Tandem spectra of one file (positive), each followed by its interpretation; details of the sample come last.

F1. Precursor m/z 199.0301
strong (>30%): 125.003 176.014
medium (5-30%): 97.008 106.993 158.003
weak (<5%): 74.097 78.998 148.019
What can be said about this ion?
No annotation. Elutes at 507 s.

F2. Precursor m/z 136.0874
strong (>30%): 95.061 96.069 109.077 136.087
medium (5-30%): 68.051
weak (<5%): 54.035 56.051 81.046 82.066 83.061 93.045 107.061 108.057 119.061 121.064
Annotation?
Composition C7H10N3+; not identified further. Elutes at 503 s.
Assigned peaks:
136.087 = C7H10N3+ (precursor)
119.061 = C7H7N2+ (NH3 lost)
109.077 = C6H9N2+ (HCN lost)
95.061 = C5H7N2+ (C2H3N lost)
93.045 = C5H5N2+ (C2H5N lost)
83.061 = C4H7N2+ (C3H3N lost)
81.046 = C4H5N2+ (C3H5N lost)

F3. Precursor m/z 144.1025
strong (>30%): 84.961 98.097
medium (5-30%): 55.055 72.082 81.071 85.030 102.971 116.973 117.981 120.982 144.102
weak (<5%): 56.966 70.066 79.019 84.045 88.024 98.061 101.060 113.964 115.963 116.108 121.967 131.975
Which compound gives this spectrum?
Composition C7H14NO2+; not identified further. Elutes at 511 s.
Assigned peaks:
144.102 = C7H14NO2+ (precursor)
98.097 = C6H12N+ (CH2O2 lost)
81.071 = C6H9+ (CH5NO2 lost)
72.082 = C4H10N+ (C3H4O2 lost)

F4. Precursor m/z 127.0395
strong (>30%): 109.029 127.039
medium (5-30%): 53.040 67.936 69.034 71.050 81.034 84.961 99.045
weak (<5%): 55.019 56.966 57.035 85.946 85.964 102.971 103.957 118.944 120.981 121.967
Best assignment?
Composition C6H7O3+; not identified further. Elutes at 513 s.
Assigned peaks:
127.039 = C6H7O3+ (precursor)
109.029 = C6H5O2+ (H2O lost)
99.045 = C5H7O2+ (CO lost)
81.034 = C5H5O+ (CH2O2 lost)
71.050 = C4H7O+ (C2O2 lost)
69.034 = C4H5O+ (C2H2O2 lost)
53.040 = C4H5+ (C2H2O3 lost)

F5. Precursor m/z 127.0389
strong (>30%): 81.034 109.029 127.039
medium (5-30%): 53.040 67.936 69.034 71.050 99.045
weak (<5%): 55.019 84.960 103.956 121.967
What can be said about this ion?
Composition C6H7O3+; not identified further. Elutes at 536 s.
Assigned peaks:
127.039 = C6H7O3+ (precursor)
109.029 = C6H5O2+ (H2O lost)
99.045 = C5H7O2+ (CO lost)
81.034 = C5H5O+ (CH2O2 lost)
71.050 = C4H7O+ (C2O2 lost)
69.034 = C4H5O+ (C2H2O2 lost)
53.040 = C4H5+ (C2H2O3 lost)

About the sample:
Acquired on: Orbitrap
Study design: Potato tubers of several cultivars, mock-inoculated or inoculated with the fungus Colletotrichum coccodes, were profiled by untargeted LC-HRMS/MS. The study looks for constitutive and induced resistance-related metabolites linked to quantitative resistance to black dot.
Run type: pooled QC
Tags: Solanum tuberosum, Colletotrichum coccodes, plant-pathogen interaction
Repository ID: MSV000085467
